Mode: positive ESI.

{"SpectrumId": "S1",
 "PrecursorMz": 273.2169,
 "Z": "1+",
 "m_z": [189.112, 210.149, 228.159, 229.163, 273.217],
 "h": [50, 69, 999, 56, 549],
 "label": ["", "C12H20NO2+ (C2H9NO lost)", "C12H22NO3+ (C2H7N lost)", "", "C14H29N2O3+ (precursor)"]}
Interpretation: Likely formula C14H28N2O3 ([M+H]+, ion C14H29N2O3+). (p = 0.91). RT 2.3 min.
Candidates for C14H28N2O3 [M+H]+, with the chance of each: 46% 9-[3-(dimethylamino)propylamino]-9-oxononanoic acid, CN(C)CCCNC(=O)CCCCCCCC(=O)O; 54% other

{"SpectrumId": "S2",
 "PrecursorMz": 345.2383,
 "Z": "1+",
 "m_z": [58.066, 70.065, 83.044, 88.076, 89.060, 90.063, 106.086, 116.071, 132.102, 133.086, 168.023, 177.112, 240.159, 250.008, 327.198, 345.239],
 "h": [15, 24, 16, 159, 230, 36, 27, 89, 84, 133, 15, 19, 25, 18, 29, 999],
 "label": ["C3H8N+", "C4H8N+", "", "C4H10NO+", "", "", "C4H12NO2+", "C5H10NO2+", "C6H14NO2+", "", "", "", "C13H22NO3+", "", "", "C17H33N2O5+ (precursor)"]}
Interpretation: Composition C17H33N2O5+; not identified further. Another ion of the same compound would help confirm this. (p = 0.95). RT 2.3 min.

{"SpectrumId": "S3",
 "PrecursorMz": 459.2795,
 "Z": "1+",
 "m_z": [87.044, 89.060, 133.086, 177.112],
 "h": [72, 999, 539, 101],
 "label": ["C4H7O2+", "C4H9O2+", "", "C8H17O4+"]}
Interpretation: Composition C20H43O11+; not identified further. Likely class: Organooxygen compounds. (p = 0.99). RT 2.4 min.

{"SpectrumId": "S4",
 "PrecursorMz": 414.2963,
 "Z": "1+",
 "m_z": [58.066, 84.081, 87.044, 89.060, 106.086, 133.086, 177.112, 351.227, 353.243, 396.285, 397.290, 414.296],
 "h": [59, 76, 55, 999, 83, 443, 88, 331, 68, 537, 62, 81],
 "label": ["C3H8N+", "C5H10N+", "C4H7O2+", "", "C4H12NO2+", "", "", "C19H31N2O4+ (C2H9NO lost)", "C19H33N2O4+ (C2H7NO lost)", "C21H38N3O4+ (H2O lost)", "", "C21H40N3O5+ (precursor)"]}
Interpretation: C21H40N3O5+ fits the precursor and fragments; [M+H]+ of C21H39N3O5. Structure not assigned. RT 2.4 min.

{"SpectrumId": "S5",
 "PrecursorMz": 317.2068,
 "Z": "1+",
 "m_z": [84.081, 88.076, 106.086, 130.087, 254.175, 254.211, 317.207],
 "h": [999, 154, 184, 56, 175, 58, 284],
 "label": ["C5H10N+", "C4H10NO+", "C4H12NO2+", "C6H12NO2+", "C14H24NO3+ (CH5NO2 lost)", "", "C15H29N2O5+ (precursor)"]}
Interpretation: Likely formula C15H28N2O5 ([M+H]+, ion C15H29N2O5+). (p = 0.96). RT 2.4 min.
Candidates for C15H28N2O5 [M+H]+, with the chance of each: 30% 9-[[(5S)-5-amino-5-carboxypentyl]amino]-9-oxononanoic acid, NC(CCCCNC(=O)CCCCCCCC(=O)O)C(=O)O; 13% 9-[[(1S)-5-amino-1-carboxypentyl]amino]-9-oxononanoic acid, NCCCCC(NC(=O)CCCCCCCC(=O)O)C(=O)O (in silico); 57% other

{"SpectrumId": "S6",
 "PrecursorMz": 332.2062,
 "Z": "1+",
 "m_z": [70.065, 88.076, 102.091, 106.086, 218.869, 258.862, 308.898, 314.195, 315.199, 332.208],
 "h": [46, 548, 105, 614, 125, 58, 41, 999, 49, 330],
 "label": ["C4H8N+", "C4H10NO+", "C5H12NO+", "C4H12NO2+", "", "", "", "C16H28NO5+ (H2O lost)", "", "C16H30NO6+ (precursor)"]}
Interpretation: Tentative composition C16H30NO6+. (p = 0.86). RT 2.4 min.

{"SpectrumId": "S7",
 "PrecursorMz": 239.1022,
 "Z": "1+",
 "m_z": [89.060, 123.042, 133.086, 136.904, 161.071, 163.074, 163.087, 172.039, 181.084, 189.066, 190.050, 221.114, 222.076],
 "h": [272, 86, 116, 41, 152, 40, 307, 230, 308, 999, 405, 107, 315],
 "label": ["C4H9O2+", "", "", "", "C9H9N2O+ (C2H6O3 lost)", "", "C9H11N2O+ (C2H4O3 lost)", "C10H6NO2+ (CH9NO2 lost)", "", "C10H9N2O2+ (CH6O2 lost)", "C10H8NO3+ (CH7NO lost)", "", "C11H12NO4+ (NH3 lost)"]}
Interpretation: Composition C11H15N2O4+; not identified further. (p = 0.98). RT 2.5 min.

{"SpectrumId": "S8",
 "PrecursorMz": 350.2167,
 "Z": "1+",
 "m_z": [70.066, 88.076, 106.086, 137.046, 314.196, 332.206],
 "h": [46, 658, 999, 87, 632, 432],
 "label": ["C4H8N+", "C4H10NO+", "C4H12NO2+", "", "C16H28NO5+ (2 H2O lost)", "C16H30NO6+ (H2O lost)"]}
Interpretation: Tentative composition C16H32NO7+. (p = 0.79). RT 2.5 min.

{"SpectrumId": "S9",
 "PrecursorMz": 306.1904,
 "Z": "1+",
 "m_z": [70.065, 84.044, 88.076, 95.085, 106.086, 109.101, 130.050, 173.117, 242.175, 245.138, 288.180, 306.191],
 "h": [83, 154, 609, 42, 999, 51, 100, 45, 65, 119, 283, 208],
 "label": ["C4H8N+", "C4H6NO+", "C4H10NO+", "C7H11+", "C4H12NO2+", "C8H13+", "C5H8NO3+", "C9H17O3+", "C13H24NO3+ (CH2O2 + H2O lost)", "C12H21O5+ (C2H7NO lost)", "C14H26NO5+ (H2O lost)", "C14H28NO6+ (precursor)"]}
Interpretation: Tentative composition C14H28NO6+. (p = 0.79). RT 2.5 min.

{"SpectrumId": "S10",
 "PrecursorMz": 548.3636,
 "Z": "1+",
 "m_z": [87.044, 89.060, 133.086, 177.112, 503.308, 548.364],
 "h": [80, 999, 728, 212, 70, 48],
 "label": ["C4H7O2+", "C4H9O2+", "", "C8H17O4+", "C22H47O12+ (C2H7N lost)", "C24H54NO12+ (precursor)"]}
Interpretation: Likely formula C24H50O12 ([M+NH4]+, ion C24H54NO12+). (p = 0.95). RT 2.5 min.
Candidates for C24H50O12 [M+NH4]+, with the chance of each: 13% CCOCCOCCOCCOCCOCCOCCOCCOCCOCCOCCOCCO (in silico); 87% other

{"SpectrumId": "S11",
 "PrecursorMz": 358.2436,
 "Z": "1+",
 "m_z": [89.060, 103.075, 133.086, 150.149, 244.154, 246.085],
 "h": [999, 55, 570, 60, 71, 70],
 "label": ["C4H9O2+", "C5H11O2+", "", "", "C12H22NO4+", ""]}
Interpretation: Likely formula C15H32O8 ([M+NH4]+, ion C15H36NO8+). Likely class: Organooxygen compounds. (p = 0.96). RT 2.6 min.
Candidates for C15H32O8 [M+NH4]+, with the chance of each: 30% COCCOCCOCCOCCOCCOCCOCCO; 19% OCCCOCCOCCOCCOCCOCCOCCO; 17% CC(O)COCCOCCOCCOCCOCCOCCO; 3% CC(CO)OCCOCCOCCOCCOCCOCCO (in silico); 31% other

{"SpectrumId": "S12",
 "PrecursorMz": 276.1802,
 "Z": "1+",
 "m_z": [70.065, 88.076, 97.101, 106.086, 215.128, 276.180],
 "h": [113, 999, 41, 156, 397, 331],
 "label": ["C4H8N+", "C4H10NO+", "C7H13+", "C4H12NO2+", "C11H19O4+ (C2H7NO lost)", "C13H26NO5+ (precursor)"]}
Interpretation: Likely formula C13H25NO5 ([M+H]+, ion C13H26NO5+). (p = 1.00). RT 2.6 min.
Candidates for C13H25NO5 [M+H]+, with the chance of each: 20% O=C(O)CCCCCCCC(=O)OCCNCCO (in silico); 80% other

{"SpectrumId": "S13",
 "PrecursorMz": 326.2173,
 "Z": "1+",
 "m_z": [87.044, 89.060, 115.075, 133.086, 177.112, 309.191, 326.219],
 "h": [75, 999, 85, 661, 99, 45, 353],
 "label": ["C4H7O2+", "C4H9O2+", "C6H11O2+", "", "C8H17O4+", "C14H29O7+ (NH3 lost)", "C14H32NO7+ (precursor)"]}
Interpretation: Likely formula C14H28O7 ([M+NH4]+, ion C14H32NO7+). (p = 0.93). RT 2.7 min.
Candidates, with the chance of each: 45% 21-Crown-7, C1COCCOCCOCCOCCOCCOCCO1 as [M+NH4]+; 12% C=COCCOCCOCCOCCOCCOCCO as [M+NH4]+; 7% 2-methyl-1,3,6,9,12,15,18-heptaoxacycloicosane, CC1OCCOCCOCCOCCOCCOCCO1 as [M+NH4]+; 3% NCCOCCOCCOCCOCCOCCOCCO as [M+H]+; 33% other

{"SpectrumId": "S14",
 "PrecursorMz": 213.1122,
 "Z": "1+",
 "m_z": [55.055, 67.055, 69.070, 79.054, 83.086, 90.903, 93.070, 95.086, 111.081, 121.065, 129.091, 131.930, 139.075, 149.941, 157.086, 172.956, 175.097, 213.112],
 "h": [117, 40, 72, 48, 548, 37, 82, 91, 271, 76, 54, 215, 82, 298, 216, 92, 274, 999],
 "label": ["C4H7+", "C5H7+", "C5H9+", "C6H7+", "C6H11+", "", "C7H9+", "C7H11+", "C7H11O+", "C8H9O+ (C3H8O3 lost)", "C7H13O2+ (C4H4O2 lost)", "", "C8H11O2+ (C3H6O2 lost)", "", "C8H13O3+ (C3H4O lost)", "", "C8H15O4+ (C3H2 lost)", "C11H17O4+ (precursor)"]}
Interpretation: Composition C11H17O4+; not identified further. (p = 0.99). RT 2.7 min.
Candidates, with the chance of each: 26% 8-oxo-8-prop-2-ynoxyoctanoic acid, C#CCOC(=O)CCCCCCC(=O)O as [M+H]+; 12% 8-(oxiran-2-ylmethoxy)-8-oxooctanoic acid, O=C(O)CCCCCCC(=O)OCC1CO1 as [M+H-H2O]+; 62% other

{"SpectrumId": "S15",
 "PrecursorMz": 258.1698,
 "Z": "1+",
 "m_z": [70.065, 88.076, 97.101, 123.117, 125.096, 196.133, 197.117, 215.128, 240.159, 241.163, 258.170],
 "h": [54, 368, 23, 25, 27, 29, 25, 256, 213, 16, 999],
 "label": ["C4H8N+", "C4H10NO+", "C7H13+", "C9H15+", "C8H13O+", "C11H18NO2+ (C2H6O2 lost)", "C11H17O3+ (C2H7NO lost)", "C11H19O4+ (C2H5N lost)", "C13H22NO3+ (H2O lost)", "", "C13H24NO4+ (precursor)"]}
Interpretation: Composition C13H24NO4+; not identified further. (p = 0.99). RT 2.7 min.

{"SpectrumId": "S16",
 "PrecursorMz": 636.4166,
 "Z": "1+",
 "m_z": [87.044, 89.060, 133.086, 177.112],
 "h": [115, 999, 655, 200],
 "label": ["C4H7O2+", "C4H9O2+", "", "C8H17O4+"]}
Interpretation: Likely formula C28H58O14 ([M+NH4]+, ion C28H62NO14+). (p = 0.94). RT 2.7 min.
Candidates for C28H58O14 [M+NH4]+, with the chance of each: 19% CCOCCOCCOCCOCCOCCOCCOCCOCCOCCOCCOCCOCCOCCO; 13% OCCOCCOCCOCCOCCOCCOCCCCOCCOCCOCCOCCOCCOCCO (in silico); 68% other

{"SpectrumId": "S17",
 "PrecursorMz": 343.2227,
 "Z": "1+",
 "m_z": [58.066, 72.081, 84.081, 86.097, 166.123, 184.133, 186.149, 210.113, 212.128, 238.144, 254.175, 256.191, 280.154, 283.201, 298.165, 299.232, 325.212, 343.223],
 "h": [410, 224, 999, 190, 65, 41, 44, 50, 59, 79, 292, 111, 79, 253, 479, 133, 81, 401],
 "label": ["C3H8N+", "C4H10N+", "C5H10N+", "C5H12N+", "C10H16NO+", "C10H18NO2+", "C10H20NO2+", "C11H16NO3+", "C11H18NO3+", "C13H20NO3+", "C14H24NO3+ (C3H7NO2 lost)", "C14H26NO3+ (C3H5NO2 lost)", "C15H22NO4+ (C2H9NO lost)", "C15H27N2O3+ (C2H4O2 lost)", "C15H24NO5+ (C2H7N lost)", "C16H31N2O3+ (CO2 lost)", "C17H29N2O4+ (H2O lost)", "C17H31N2O5+ (precursor)"]}
Interpretation: Likely formula C17H30N2O5 ([M+H]+, ion C17H31N2O5+). (p = 0.84). RT 2.7 min.

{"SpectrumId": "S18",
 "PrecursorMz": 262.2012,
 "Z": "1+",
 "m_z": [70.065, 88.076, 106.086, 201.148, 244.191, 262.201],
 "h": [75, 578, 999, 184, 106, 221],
 "label": ["C4H8N+", "C4H10NO+", "C4H12NO2+", "C11H21O3+ (C2H7NO lost)", "C13H26NO3+ (H2O lost)", "C13H28NO4+ (precursor)"]}
Interpretation: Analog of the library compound (O=C(CCCCCCCCCO)N(CCO)CCO); mass difference -14.0157, -CH2. Likely C13H27NO4, observed as [M+H]+. Most simply one CH2 fewer (demethylated form or lower homolog), position undetermined. RT 2.8 min.

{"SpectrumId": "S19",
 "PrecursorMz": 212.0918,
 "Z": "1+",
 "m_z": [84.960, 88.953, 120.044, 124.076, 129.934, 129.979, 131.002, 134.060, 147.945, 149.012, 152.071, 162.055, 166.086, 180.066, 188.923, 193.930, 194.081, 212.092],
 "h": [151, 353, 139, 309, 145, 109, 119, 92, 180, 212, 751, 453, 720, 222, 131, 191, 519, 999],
 "label": ["", "", "C7H6NO+ (C3H8O3 lost)", "C7H10NO+ (C3H4O3 lost)", "", "", "", "C8H8NO+ (C2H6O3 lost)", "", "", "C8H10NO2+ (C2H4O2 lost)", "C9H8NO2+ (CH6O2 lost)", "C9H12NO2+ (CH2O2 lost)", "C9H10NO3+ (CH4O lost)", "", "", "C10H12NO3+ (H2O lost)", "C10H14NO4+ (precursor)"]}
Interpretation: Likely formula C10H13NO4 ([M+H]+, ion C10H14NO4+). (p = 0.91). RT 2.8 min.

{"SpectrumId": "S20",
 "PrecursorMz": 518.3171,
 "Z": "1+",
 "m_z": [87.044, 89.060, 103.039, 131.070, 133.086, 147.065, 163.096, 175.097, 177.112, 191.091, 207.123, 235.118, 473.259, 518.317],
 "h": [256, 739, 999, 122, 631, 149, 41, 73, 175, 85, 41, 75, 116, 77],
 "label": ["C4H7O2+", "C4H9O2+", "C4H7O3+", "C6H11O3+", "", "C6H11O4+", "C7H15O4+", "C8H15O4+", "C8H17O4+", "C8H15O5+", "C9H19O5+", "C10H19O6+", "C20H41O12+ (C2H7N lost)", "C22H48NO12+ (precursor)"]}
Interpretation: Likely formula C22H44O12 ([M+NH4]+, ion C22H48NO12+). (p = 0.94). RT 2.8 min.
Candidates for C22H44O12 [M+NH4]+, with the chance of each: 20% CCOC(=O)COCCOCCOCCOCCOCCOCCOCCOCCOCCO (in silico); 3% COC(=O)CCOCCOCCOCCOCCOCCOCCOCCOCCOCCO; 77% other

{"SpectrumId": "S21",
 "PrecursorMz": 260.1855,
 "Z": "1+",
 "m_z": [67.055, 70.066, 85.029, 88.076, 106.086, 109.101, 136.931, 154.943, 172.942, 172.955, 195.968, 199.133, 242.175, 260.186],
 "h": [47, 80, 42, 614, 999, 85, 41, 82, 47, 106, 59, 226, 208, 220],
 "label": ["C5H7+", "C4H8N+", "C4H5O2+", "C4H10NO+", "C4H12NO2+", "", "", "", "", "", "", "C11H19O3+ (C2H7NO lost)", "C13H24NO3+ (H2O lost)", "C13H26NO4+ (precursor)"]}
Interpretation: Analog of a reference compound (O=C(CCCCCCCCCO)N(CCO)CCO); mass difference -16.0313, -CH4. That gives C13H25NO4 ([M+H]+). The scaffold is a hypothesis. RT 2.8 min.

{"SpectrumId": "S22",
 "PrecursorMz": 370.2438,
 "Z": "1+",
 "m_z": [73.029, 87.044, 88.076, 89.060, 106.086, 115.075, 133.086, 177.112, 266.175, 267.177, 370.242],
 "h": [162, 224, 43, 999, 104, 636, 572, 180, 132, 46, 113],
 "label": ["C3H5O2+", "C4H7O2+", "", "C4H9O2+", "", "C6H11O2+", "", "C8H17O4+", "C15H24NO3+", "", "C16H36NO8+ (precursor)"]}
Interpretation: Likely formula C16H32O8 ([M+NH4]+, ion C16H36NO8+). (p = 0.96). RT 2.8 min.

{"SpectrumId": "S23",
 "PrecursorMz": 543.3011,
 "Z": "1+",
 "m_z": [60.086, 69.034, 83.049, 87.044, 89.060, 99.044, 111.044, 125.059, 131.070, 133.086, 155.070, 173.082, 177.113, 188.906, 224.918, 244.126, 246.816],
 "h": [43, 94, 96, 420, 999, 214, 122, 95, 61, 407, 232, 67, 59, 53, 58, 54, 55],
 "label": ["", "C4H5O+", "C5H7O+", "C4H7O2+", "C4H9O2+", "C5H7O2+", "C6H7O2+", "C7H9O2+", "C6H11O3+", "", "C8H11O3+", "", "C8H17O4+", "", "", "", ""]}
Interpretation: Composition C24H47O13+; not identified further. (p = 0.97). RT 2.8 min.

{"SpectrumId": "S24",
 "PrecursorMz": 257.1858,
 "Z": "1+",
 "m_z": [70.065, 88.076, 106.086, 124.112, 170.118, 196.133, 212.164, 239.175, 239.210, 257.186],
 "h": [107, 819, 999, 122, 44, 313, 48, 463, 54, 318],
 "label": ["C4H8N+", "C4H10NO+", "C4H12NO2+", "C8H14N+", "C9H16NO2+ (C4H9NO lost)", "C11H18NO2+ (C2H7NO lost)", "C12H22NO2+ (CH3NO lost)", "C13H23N2O2+ (H2O lost)", "", "C13H25N2O3+ (precursor)"]}
Interpretation: Likely formula C13H24N2O3 ([M+H]+, ion C13H25N2O3+). (p = 0.96). RT 2.8 min.
Candidates for C13H24N2O3 [M+H]+, with the chance of each: 19% 2-cyano-N,N-bis(2-hydroxyethyl)-2-propylpentanamide, CCCC(C#N)(CCC)C(=O)N(CCO)CCO; 81% other

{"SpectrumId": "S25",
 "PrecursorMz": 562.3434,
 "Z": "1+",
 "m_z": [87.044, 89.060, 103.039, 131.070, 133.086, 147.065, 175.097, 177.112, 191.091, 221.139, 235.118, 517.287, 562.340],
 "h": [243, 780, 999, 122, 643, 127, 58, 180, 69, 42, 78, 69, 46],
 "label": ["C4H7O2+", "C4H9O2+", "C4H7O3+", "C6H11O3+", "", "C6H11O4+", "C8H15O4+", "C8H17O4+", "C8H15O5+", "C10H21O5+", "C10H19O6+", "C22H45O13+ (C2H7N lost)", "C24H52NO13+ (precursor)"]}
Interpretation: Likely formula C24H48O13 ([M+NH4]+, ion C24H52NO13+). (p = 0.99). RT 2.9 min.
Candidates for C24H48O13 [M+NH4]+, with the chance of each: 19% CCOC(=O)COCCOCCOCCOCCOCCOCCOCCOCCOCCOCCO (in silico); 3% COC(=O)CCOCCOCCOCCOCCOCCOCCOCCOCCOCCOCCO; 78% other

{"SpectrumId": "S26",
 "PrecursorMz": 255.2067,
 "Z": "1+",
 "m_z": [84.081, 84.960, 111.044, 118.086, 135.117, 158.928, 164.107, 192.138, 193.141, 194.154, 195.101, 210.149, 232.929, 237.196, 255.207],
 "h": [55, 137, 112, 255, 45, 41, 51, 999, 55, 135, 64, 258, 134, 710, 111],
 "label": ["C5H10N+", "", "C6H7O2+", "C5H12NO2+", "C10H15+", "", "", "C12H18NO+ (C2H9NO lost)", "", "C12H20NO+ (C2H7NO lost)", "", "C12H20NO2+ (C2H7N lost)", "", "C14H25N2O+ (H2O lost)", "C14H27N2O2+ (precursor)"]}
Interpretation: Tentative composition C14H27N2O2+. (p = 0.85). RT 2.9 min.

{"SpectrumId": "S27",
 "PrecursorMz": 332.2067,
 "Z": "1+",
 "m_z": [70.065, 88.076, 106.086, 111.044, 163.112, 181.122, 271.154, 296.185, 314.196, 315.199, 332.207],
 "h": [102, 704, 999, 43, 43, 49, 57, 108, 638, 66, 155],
 "label": ["C4H8N+", "C4H10NO+", "C4H12NO2+", "C6H7O2+", "C11H15O+", "C11H17O2+", "C14H23O5+ (C2H7NO lost)", "C16H26NO4+ (2 H2O lost)", "C16H28NO5+ (H2O lost)", "", "C16H30NO6+ (precursor)"]}
Interpretation: Likely formula C16H29NO6 ([M+H]+, ion C16H30NO6+). (p = 0.83). RT 3.0 min.

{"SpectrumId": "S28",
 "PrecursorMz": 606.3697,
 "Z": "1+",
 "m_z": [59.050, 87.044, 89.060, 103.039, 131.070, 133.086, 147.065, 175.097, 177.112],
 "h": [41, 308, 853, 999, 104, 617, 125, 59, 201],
 "label": ["C3H7O+", "C4H7O2+", "C4H9O2+", "C4H7O3+", "C6H11O3+", "", "C6H11O4+", "C8H15O4+", "C8H17O4+"]}
Interpretation: Likely formula C26H52O14 ([M+NH4]+, ion C26H56NO14+). (p = 0.99). RT 3.0 min.
Candidates for C26H52O14 [M+NH4]+, with the chance of each: 11% CCOC(=O)COCCOCCOCCOCCOCCOCCOCCOCCOCCOCCOCCO (in silico); 6% COC(=O)CCOCCOCCOCCOCCOCCOCCOCCOCCOCCOCCOCCO; 83% other

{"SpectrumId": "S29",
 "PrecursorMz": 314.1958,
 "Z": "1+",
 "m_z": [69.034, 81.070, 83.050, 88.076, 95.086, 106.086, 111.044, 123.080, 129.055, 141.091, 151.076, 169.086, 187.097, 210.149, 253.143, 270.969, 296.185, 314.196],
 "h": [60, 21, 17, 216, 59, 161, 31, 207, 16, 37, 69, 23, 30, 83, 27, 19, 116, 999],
 "label": ["C4H5O+", "C6H9+", "C5H7O+", "C4H10NO+", "C7H11+", "C4H12NO2+", "C6H7O2+", "C8H11O+", "C6H9O3+", "C8H13O2+", "C9H11O2+", "C9H13O3+", "C9H15O4+", "C12H20NO2+", "C14H21O4+ (C2H7NO lost)", "", "C16H26NO4+ (H2O lost)", "C16H28NO5+ (precursor)"]}
Interpretation: Tentative composition C16H28NO5+. (p = 0.88) Co-elutes with S27, which gives this ion as a fragment: possibly formed in the source. RT 3.0 min.

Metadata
Source: Mus musculus
Mass spectrometer: Q Exactive
Preparation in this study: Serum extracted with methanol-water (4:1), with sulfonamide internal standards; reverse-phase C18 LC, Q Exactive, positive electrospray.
Treatment: control (no sleep deprivation)
Extract: methanol-water (4:1)
Health: healthy
Method: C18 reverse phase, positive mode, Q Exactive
Material: serum
Strain: C57BL/6N
Data set: ONR Primary - plasma
Keywords: sleep, GNPS, plasma, metabolomics
